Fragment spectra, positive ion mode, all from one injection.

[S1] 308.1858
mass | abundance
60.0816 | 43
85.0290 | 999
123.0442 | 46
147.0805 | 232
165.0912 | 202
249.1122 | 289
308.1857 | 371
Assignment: Composition C17H26NO4+; not identified further. Confidence 1.00. Retention 3.3 min.
Peak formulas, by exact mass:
  60.0816 C3H10N+
  85.0290 C4H5O2+
  123.0442 C7H7O2+ loss of C10H19NO2
  147.0805 C10H11O+ loss of C7H15NO3
  165.0912 C10H13O2+ loss of C7H13NO2
  249.1122 C14H17O4+ loss of C3H9N
  308.1857 precursor

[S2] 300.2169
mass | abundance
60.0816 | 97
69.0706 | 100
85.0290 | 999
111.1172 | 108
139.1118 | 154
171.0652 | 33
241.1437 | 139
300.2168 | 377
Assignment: [M+H]+ of CAR 9:1, C16H29NO4 (rule-based lipid annotation). Double-bond position and branching are not determined. Retention 3.3 min.
Peak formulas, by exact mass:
  60.0816 C3H10N+
  69.0706 C5H9+
  85.0290 C4H5O2+
  111.1172 C8H15+ loss of C8H15NO4
  139.1118 C9H15O+ loss of C7H15NO3
  241.1437 C13H21O4+ loss of C3H9N
  300.2168 precursor

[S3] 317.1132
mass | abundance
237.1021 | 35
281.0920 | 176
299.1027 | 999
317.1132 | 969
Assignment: Composition C16H17N2O5+; not identified further. Confidence 1.00. Retention 3.3 min.
Peak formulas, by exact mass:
  281.0920 C16H13N2O3+ loss of 2 H2O
  299.1027 C16H15N2O4+ loss of H2O
  317.1132 precursor

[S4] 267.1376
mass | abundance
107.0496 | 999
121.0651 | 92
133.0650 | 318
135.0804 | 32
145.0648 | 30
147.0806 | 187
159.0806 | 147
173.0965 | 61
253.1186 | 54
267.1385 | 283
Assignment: Composition C18H19O2+; not identified further. Confidence 1.00. Retention 3.3 min.
Peak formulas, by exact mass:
  107.0496 C7H7O+ loss of C11H12O
  121.0651 C8H9O+ loss of C10H10O
  133.0650 C9H9O+ loss of C9H10O
  147.0806 C10H11O+ loss of C8H8O
  159.0806 C11H11O+ loss of C7H8O
  173.0965 C12H13O+ loss of C6H6O
  267.1385 precursor

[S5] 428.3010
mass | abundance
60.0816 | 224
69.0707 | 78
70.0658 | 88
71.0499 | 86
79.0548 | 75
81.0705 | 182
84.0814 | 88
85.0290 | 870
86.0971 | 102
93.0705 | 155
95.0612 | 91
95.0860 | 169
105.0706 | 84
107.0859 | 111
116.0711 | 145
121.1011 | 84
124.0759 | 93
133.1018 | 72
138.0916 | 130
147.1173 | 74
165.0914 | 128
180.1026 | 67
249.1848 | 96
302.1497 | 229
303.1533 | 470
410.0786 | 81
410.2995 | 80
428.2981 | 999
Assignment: [M+H]+ of CAR 16:2;O2, C23H41NO6 (rule-based lipid annotation). Retention 3.4 min.
Peak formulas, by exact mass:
  60.0816 C3H10N+
  69.0707 C5H9+
  70.0658 C4H8N+
  71.0499 C4H7O+
  79.0548 C6H7+
  81.0705 C6H9+
  84.0814 C5H10N+
  85.0290 C4H5O2+
  86.0971 C5H12N+
  93.0705 C7H9+
  95.0860 C7H11+
  105.0706 C8H9+
  107.0859 C8H11+
  116.0711 C5H10NO2+
  121.1011 C9H13+
  124.0759 C7H10NO+
  133.1018 C10H13+
  138.0916 C8H12NO+
  147.1173 C11H15+
  165.0914 C10H13O2+
  180.1026 C10H14NO2+
  249.1848 C16H25O2+ loss of C7H17NO4
  428.2981 precursor

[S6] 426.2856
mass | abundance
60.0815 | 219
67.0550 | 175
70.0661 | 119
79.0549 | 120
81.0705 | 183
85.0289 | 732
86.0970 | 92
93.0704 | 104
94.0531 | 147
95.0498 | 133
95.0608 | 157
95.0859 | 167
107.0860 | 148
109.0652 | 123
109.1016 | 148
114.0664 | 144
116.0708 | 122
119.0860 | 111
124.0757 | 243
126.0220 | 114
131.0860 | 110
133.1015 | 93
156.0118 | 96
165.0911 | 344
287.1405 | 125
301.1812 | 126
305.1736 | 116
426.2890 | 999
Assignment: Fragments are those of a acylcarnitine. Mass fits CAR 16:3;O2, C23H39NO6, as [M+H]+. Retention 3.5 min.
Peak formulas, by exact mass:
  60.0815 C3H10N+
  67.0550 C5H7+
  70.0661 C4H8N+
  79.0549 C6H7+
  81.0705 C6H9+
  85.0289 C4H5O2+
  86.0970 C5H12N+
  93.0704 C7H9+
  95.0498 C6H7O+
  95.0859 C7H11+
  107.0860 C8H11+
  109.0652 C7H9O+
  109.1016 C8H13+
  116.0708 C5H10NO2+
  119.0860 C9H11+
  124.0757 C7H10NO+
  131.0860 C10H11+
  133.1015 C10H13+
  165.0911 C10H13O2+
  426.2890 precursor

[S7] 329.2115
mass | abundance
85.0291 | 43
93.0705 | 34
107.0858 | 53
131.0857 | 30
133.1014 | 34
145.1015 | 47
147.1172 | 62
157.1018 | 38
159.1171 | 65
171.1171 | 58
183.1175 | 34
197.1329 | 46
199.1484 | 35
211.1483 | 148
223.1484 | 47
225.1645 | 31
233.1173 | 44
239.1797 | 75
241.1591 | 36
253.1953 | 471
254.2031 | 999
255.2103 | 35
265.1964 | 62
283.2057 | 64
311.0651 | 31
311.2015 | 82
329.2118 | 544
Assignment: Composition C21H29O3+; not identified further. Likely class: Steroids and steroid derivatives. Confidence 1.00. Retention 3.5 min.
Peak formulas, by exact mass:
  85.0291 C4H5O2+
  107.0858 C8H11+
  145.1015 C11H13+ loss of C10H16O3
  147.1172 C11H15+ loss of C10H14O3
  159.1171 C12H15+ loss of C9H14O3
  171.1171 C13H15+ loss of C8H14O3
  197.1329 C15H17+ loss of C6H12O3
  211.1483 C16H19+ loss of C5H10O3
  223.1484 C17H19+ loss of C4H10O3
  233.1173 C14H17O3+ loss of C7H12
  239.1797 C18H23+ loss of C3H6O3
  253.1953 C19H25+ loss of C2H4O3
  254.2031 C19H26+•
  265.1964 C20H25+ loss of CH2O2 + H2O
  283.2057 C20H27O+ loss of CH2O2
  311.2015 C21H27O2+ loss of H2O
  329.2118 precursor

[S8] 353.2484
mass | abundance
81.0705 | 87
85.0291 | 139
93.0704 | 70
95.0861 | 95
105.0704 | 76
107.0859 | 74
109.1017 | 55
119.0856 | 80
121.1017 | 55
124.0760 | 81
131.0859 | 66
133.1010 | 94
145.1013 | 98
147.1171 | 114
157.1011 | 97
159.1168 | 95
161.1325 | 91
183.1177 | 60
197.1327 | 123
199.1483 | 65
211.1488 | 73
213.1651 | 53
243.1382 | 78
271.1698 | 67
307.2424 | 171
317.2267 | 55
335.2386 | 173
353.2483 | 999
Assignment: Composition C24H33O2+; not identified further. Confidence 1.00. Retention 3.5 min.
Peak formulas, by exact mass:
  81.0705 C6H9+
  85.0291 C4H5O2+
  93.0704 C7H9+
  95.0861 C7H11+
  105.0704 C8H9+
  107.0859 C8H11+
  109.1017 C8H13+
  119.0856 C9H11+
  121.1017 C9H13+
  131.0859 C10H11+
  133.1010 C10H13+
  145.1013 C11H13+
  147.1171 C11H15+
  157.1011 C12H13+ loss of C12H20O2
  159.1168 C12H15+ loss of C12H18O2
  161.1325 C12H17+ loss of C12H16O2
  183.1177 C14H15+ loss of C10H18O2
  197.1327 C15H17+ loss of C9H16O2
  199.1483 C15H19+ loss of C9H14O2
  211.1488 C16H19+ loss of C8H14O2
  213.1651 C16H21+ loss of C8H12O2
  243.1382 C16H19O2+ loss of C8H14
  271.1698 C18H23O2+ loss of C6H10
  307.2424 C23H31+ loss of CH2O2
  317.2267 C24H29+ loss of 2 H2O
  335.2386 C24H31O+ loss of H2O
  353.2483 precursor

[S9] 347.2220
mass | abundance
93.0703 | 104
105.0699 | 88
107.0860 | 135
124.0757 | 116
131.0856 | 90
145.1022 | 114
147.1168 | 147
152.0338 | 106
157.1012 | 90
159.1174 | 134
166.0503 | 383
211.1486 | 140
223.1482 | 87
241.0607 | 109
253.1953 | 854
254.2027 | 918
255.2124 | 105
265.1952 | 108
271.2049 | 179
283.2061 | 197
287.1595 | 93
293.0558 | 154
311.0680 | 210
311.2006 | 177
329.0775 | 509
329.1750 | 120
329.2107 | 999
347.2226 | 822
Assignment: Composition C21H31O4+; not identified further. Confidence 1.00. Retention 3.5 min.
Peak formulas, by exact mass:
  93.0703 C7H9+
  105.0699 C8H9+
  107.0860 C8H11+
  131.0856 C10H11+
  145.1022 C11H13+
  147.1168 C11H15+
  157.1012 C12H13+ loss of C9H18O4
  159.1174 C12H15+ loss of C9H16O4
  211.1486 C16H19+ loss of C5H12O4
  253.1953 C19H25+ loss of C2H6O4
  254.2027 C19H26+•
  265.1952 C20H25+ loss of CH6O4
  283.2061 C20H27O+ loss of CH2O2 + H2O
  311.2006 C21H27O2+ loss of 2 H2O
  329.2107 C21H29O3+ loss of H2O
  347.2226 precursor

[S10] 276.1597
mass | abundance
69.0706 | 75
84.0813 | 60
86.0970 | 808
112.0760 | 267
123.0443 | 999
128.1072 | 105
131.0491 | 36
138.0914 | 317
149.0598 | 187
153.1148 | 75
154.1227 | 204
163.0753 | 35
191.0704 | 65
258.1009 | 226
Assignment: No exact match. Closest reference: Piperanine, O=C(C=CCCc1ccc2c(c1)OCO2)N1CCCCC1 ([M+H]+ 288.1594), shifted by -12.0000 (-C). Likely C16H21NO3, observed as [M+H]+. The scaffold is a hypothesis. Retention 3.5 min.
Peak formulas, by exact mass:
  69.0706 C5H9+
  84.0813 C5H10N+ loss of C11H12O3
  86.0970 C5H12N+ loss of C11H10O3
  112.0760 C6H10NO+ loss of C10H12O2
  123.0443 C7H7O2+ loss of C9H15NO
  128.1072 C7H14NO+ loss of C9H8O2
  131.0491 C9H7O+ loss of C7H15NO2
  138.0914 C8H12NO+ loss of C8H10O2
  149.0598 C9H9O2+ loss of C7H13NO
  154.1227 C9H16NO+ loss of C7H6O2
  163.0753 C10H11O2+ loss of C6H11NO
  191.0704 C11H11O3+ loss of C5H11N

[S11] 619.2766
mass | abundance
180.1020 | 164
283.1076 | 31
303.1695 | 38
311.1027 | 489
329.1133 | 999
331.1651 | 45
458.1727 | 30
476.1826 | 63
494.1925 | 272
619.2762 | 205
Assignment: Ion C33H39N4O8+, likely [M+H]+ of C33H38N4O8; structure open. Likely class: Tetrapyrroles and derivatives. Confidence 0.94. Retention 3.5 min.
Peak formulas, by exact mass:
  180.1020 C10H14NO2+
  311.1027 C17H15N2O4+
  329.1133 C17H17N2O5+
  331.1651 C18H23N2O4+
  476.1826 C26H26N3O6+ loss of C7H13NO2
  494.1925 C26H28N3O7+ loss of C7H11NO
  619.2762 precursor

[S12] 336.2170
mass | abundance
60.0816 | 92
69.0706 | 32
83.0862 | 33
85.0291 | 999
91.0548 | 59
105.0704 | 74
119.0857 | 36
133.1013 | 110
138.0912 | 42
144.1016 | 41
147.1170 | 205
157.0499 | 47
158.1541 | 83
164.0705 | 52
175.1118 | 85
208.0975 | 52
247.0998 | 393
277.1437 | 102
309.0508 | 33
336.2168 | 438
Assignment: Composition C19H30NO4+; not identified further. Likely class: Fatty Acyls. Confidence 1.00. Retention 3.5 min.
Peak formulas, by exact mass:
  60.0816 C3H10N+
  85.0291 C4H5O2+
  91.0548 C7H7+
  105.0704 C8H9+
  133.1013 C10H13+
  138.0912 C8H12NO+ loss of C11H18O3
  144.1016 C7H14NO2+ loss of C12H16O2
  147.1170 C11H15+ loss of C8H15NO4
  157.0499 C7H9O4+ loss of C12H21N
  158.1541 C9H20NO+ loss of C10H10O3
  164.0705 C9H10NO2+ loss of C10H20O2
  175.1118 C12H15O+ loss of C7H15NO3
  208.0975 C11H14NO3+ loss of C8H16O
  277.1437 C16H21O4+ loss of C3H9N
  336.2168 precursor

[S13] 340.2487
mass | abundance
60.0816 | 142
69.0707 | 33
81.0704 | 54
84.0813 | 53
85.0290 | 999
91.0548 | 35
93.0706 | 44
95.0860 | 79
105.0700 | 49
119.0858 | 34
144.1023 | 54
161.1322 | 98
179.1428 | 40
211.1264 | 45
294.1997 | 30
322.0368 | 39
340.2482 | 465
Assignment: Lipid: CAR 12:2 (C19H33NO4, [M+H]+). Retention 3.5 min.
Peak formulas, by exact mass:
  60.0816 C3H10N+
  81.0704 C6H9+
  84.0813 C5H10N+
  85.0290 C4H5O2+
  93.0706 C7H9+
  95.0860 C7H11+
  105.0700 C8H9+
  144.1023 C7H14NO2+ loss of C12H20O2
  161.1322 C12H17+ loss of C7H17NO4
  179.1428 C12H19O+ loss of C7H15NO3
  340.2482 precursor

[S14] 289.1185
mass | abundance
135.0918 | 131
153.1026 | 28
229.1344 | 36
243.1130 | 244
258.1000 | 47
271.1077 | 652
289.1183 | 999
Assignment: Ion C15H17N2O4+, likely [M+H]+ of C15H16N2O4; structure open. Likely class: Organooxygen compounds. Confidence 0.96. Retention 3.6 min.
Peak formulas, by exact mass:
  135.0918 C8H11N2+ loss of C7H6O4
  153.1026 C8H13N2O+ loss of C7H4O3
  243.1130 C14H15N2O2+ loss of CH2O2
  271.1077 C15H15N2O3+ loss of H2O
  289.1183 precursor

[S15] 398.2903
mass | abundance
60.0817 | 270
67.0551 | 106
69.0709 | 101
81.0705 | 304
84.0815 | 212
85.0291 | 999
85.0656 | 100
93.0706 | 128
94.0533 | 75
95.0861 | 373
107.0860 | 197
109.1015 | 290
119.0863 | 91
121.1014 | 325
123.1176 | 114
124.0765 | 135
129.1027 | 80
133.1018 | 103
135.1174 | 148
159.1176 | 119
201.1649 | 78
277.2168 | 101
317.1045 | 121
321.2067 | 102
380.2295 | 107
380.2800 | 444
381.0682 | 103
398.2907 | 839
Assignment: CAR 15:2;O, C22H39NO5, [M+H]+; acylcarnitine by its class-specific fragments. Retention 3.6 min.
Peak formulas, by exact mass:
  60.0817 C3H10N+
  67.0551 C5H7+
  69.0709 C5H9+
  81.0705 C6H9+
  84.0815 C5H10N+
  85.0291 C4H5O2+
  85.0656 C5H9O+
  93.0706 C7H9+
  95.0861 C7H11+
  107.0860 C8H11+
  109.1015 C8H13+
  119.0863 C9H11+
  121.1014 C9H13+
  123.1176 C9H15+
  124.0765 C7H10NO+
  133.1018 C10H13+
  135.1174 C10H15+
  159.1176 C12H15+
  201.1649 C15H21+ loss of C7H19NO5
  277.2168 C18H29O2+ loss of C4H11NO3
  321.2067 C19H29O4+ loss of C3H11NO
  380.2800 C22H38NO4+ loss of H2O
  398.2907 precursor

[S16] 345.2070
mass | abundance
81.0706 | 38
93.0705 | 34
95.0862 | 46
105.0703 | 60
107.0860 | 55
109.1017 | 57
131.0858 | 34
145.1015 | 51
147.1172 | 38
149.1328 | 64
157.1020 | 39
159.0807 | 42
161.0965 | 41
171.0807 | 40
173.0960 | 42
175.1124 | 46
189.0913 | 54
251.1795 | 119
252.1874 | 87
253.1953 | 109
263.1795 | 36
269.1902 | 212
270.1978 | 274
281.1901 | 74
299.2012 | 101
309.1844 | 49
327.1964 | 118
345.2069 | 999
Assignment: Composition C21H29O4+; not identified further. Confidence 0.99. Retention 3.6 min.
Peak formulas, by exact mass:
  81.0706 C6H9+
  93.0705 C7H9+
  95.0862 C7H11+
  105.0703 C8H9+
  107.0860 C8H11+
  109.1017 C8H13+
  131.0858 C10H11+
  145.1015 C11H13+
  147.1172 C11H15+ loss of C10H14O4
  149.1328 C11H17+ loss of C10H12O4
  157.1020 C12H13+ loss of C9H16O4
  159.0807 C11H11O+ loss of C10H18O3
  161.0965 C11H13O+ loss of C10H16O3
  171.0807 C12H11O+ loss of C9H18O3
  173.0960 C12H13O+ loss of C9H16O3
  175.1124 C12H15O+ loss of C9H14O3
  189.0913 C12H13O2+ loss of C9H16O2
  251.1795 C19H23+ loss of C2H6O4
  252.1874 C19H24+•
  253.1953 C19H25+ loss of C2H4O4
  263.1795 C20H23+ loss of CH6O4
  269.1902 C19H25O+ loss of C2H4O3
  270.1978 C19H26O+•
  281.1901 C20H25O+ loss of CH2O2 + H2O
  299.2012 C20H27O2+ loss of CH2O2
  309.1844 C21H25O2+ loss of 2 H2O
  327.1964 C21H27O3+ loss of H2O
  345.2069 precursor

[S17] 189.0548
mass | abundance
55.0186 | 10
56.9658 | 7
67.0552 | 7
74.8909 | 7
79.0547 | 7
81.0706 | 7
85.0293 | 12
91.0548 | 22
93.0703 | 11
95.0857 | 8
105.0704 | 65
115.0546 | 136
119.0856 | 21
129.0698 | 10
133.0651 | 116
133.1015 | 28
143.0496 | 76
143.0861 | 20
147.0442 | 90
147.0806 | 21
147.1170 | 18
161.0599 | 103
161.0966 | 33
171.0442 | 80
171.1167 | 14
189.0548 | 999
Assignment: Composition C11H9O3+; not identified further. Confidence 1.00. Retention 3.6 min.
Peak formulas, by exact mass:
  55.0186 C3H3O+ loss of C8H6O2
  85.0293 C4H5O2+ loss of C7H4O
  91.0548 C7H7+ loss of C4H2O3
  105.0704 C8H9+ loss of C3O3
  115.0546 C9H7+ loss of C2H2O3
  133.0651 C9H9O+ loss of C2O2
  143.0496 C10H7O+ loss of CH2O2
  147.0442 C9H7O2+ loss of C2H2O
  161.0599 C10H9O2+ loss of CO
  171.0442 C11H7O2+ loss of H2O
  189.0548 precursor

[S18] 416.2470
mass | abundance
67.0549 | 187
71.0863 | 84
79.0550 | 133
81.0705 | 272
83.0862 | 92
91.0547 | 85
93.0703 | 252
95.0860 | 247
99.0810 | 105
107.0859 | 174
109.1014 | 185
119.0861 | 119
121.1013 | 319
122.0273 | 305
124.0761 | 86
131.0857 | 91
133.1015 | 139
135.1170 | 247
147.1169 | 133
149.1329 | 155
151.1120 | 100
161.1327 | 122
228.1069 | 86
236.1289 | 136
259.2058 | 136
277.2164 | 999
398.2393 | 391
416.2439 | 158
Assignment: Ion C21H38NO5S+, likely [M+H]+ of C21H37NO5S; structure open. Confidence 0.94. Retention 3.6 min.
Peak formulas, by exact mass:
  67.0549 C5H7+
  71.0863 C5H11+
  79.0550 C6H7+
  81.0705 C6H9+
  83.0862 C6H11+
  91.0547 C7H7+
  93.0703 C7H9+
  95.0860 C7H11+
  99.0810 C6H11O+
  107.0859 C8H11+
  109.1014 C8H13+
  119.0861 C9H11+
  121.1013 C9H13+
  122.0273 C3H8NO2S+
  124.0761 C7H10NO+
  131.0857 C10H11+
  133.1015 C10H13+
  135.1170 C10H15+
  147.1169 C11H15+
  149.1329 C11H17+
  151.1120 C10H15O+
  161.1327 C12H17+
  236.1289 C13H18NO3+ loss of C8H20O2S
  259.2058 C18H27O+ loss of C3H11NO4S
  277.2164 C18H29O2+ loss of C3H9NO3S
  416.2439 precursor

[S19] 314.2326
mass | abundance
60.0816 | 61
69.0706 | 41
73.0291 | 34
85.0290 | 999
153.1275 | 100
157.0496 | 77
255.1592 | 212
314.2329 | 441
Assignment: C17H32NO4, seen as [M]+: CAR 10:1. Retention 3.7 min.
Peak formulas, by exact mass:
  60.0816 C3H10N+
  85.0290 C4H5O2+
  153.1275 C10H17O+ loss of C7H15NO3
  255.1592 C14H23O4+ loss of C3H9N
  314.2329 precursor

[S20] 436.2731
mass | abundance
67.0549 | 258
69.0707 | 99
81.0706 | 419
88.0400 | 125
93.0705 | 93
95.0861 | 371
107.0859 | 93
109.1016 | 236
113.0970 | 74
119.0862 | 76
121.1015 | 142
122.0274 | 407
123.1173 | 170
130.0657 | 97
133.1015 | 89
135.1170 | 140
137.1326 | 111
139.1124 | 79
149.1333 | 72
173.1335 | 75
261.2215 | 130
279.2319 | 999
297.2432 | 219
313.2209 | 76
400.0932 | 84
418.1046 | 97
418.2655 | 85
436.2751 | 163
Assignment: Ion C21H42NO6S+, likely [M+H]+ of C21H41NO6S; structure open. Likely class: Fatty Acyls. Confidence 0.93. Retention 3.7 min.
Peak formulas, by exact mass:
  67.0549 C5H7+
  69.0707 C5H9+
  81.0706 C6H9+
  88.0400 C3H6NO2+
  93.0705 C7H9+
  95.0861 C7H11+
  107.0859 C8H11+
  109.1016 C8H13+
  113.0970 C7H13O+
  119.0862 C9H11+
  121.1015 C9H13+
  122.0274 C3H8NO2S+
  123.1173 C9H15+
  130.0657 C9H8N+
  133.1015 C10H13+
  135.1170 C10H15+
  137.1326 C10H17+
  139.1124 C9H15O+
  149.1333 C11H17+
  173.1335 C13H17+
  261.2215 C18H29O+ loss of C3H13NO5S
  279.2319 C18H31O2+ loss of C3H11NO4S
  297.2432 C18H33O3+ loss of C3H9NO3S
  313.2209 C18H33O2S+ loss of C3H9NO4
  436.2751 precursor

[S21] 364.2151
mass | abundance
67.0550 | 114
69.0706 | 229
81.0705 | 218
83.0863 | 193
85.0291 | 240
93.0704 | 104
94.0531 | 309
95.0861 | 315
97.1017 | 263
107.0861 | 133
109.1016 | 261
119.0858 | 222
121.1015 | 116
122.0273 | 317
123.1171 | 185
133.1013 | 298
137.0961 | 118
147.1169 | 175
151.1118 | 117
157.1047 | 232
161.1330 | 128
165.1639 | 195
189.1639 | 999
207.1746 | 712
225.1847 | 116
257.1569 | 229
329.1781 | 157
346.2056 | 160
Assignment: Ion C17H34NO5S+, likely [M+H]+ of C17H33NO5S; structure open. Likely class: Carboxylic acids and derivatives. Confidence 0.96. Retention 3.7 min.
Peak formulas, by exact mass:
  67.0550 C5H7+
  69.0706 C5H9+
  81.0705 C6H9+
  83.0863 C6H11+
  85.0291 C4H5O2+
  93.0704 C7H9+
  95.0861 C7H11+
  97.1017 C7H13+
  107.0861 C8H11+
  109.1016 C8H13+
  119.0858 C9H11+
  121.1015 C9H13+
  122.0273 C3H8NO2S+
  123.1171 C9H15+
  133.1013 C10H13+
  137.0961 C9H13O+
  147.1169 C11H15+
  151.1118 C10H15O+
  157.1047 C9H17S+
  161.1330 C12H17+
  165.1639 C12H21+ loss of C5H13NO5S
  189.1639 C14H21+ loss of C3H13NO5S
  207.1746 C14H23O+ loss of C3H11NO4S
  225.1847 C14H25O2+ loss of C3H9NO3S
  257.1569 C14H25O2S+ loss of C3H9NO3
  329.1781 C17H29O4S+ loss of H2O + NH3
  346.2056 C17H32NO4S+ loss of H2O

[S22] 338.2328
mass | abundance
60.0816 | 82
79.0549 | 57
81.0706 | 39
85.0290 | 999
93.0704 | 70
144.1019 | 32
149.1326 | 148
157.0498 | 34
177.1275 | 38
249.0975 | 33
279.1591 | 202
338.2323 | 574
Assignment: Lipid: CAR 12:3 (C19H31NO4, [M+H]+). The chain is known only by its carbons and double bonds. Retention 3.7 min.
Peak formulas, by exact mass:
  60.0816 C3H10N+
  79.0549 C6H7+
  85.0290 C4H5O2+
  93.0704 C7H9+
  149.1326 C11H17+ loss of C8H15NO4
  279.1591 C16H23O4+ loss of C3H9N
  338.2323 precursor

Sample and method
Sample origin: Homo sapiens
Instrument: Q Exactive
Sample metadata: clinical group: rheumatoid arthritis; method: C18 reverse phase, ESI positive, Q Exactive; time: visit T3; extract: methanol-water (1:1); treatment: anti-inflammatory diet; material: feces
Project: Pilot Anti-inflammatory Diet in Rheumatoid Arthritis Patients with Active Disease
Keywords: rheumatoid arthritis, diet
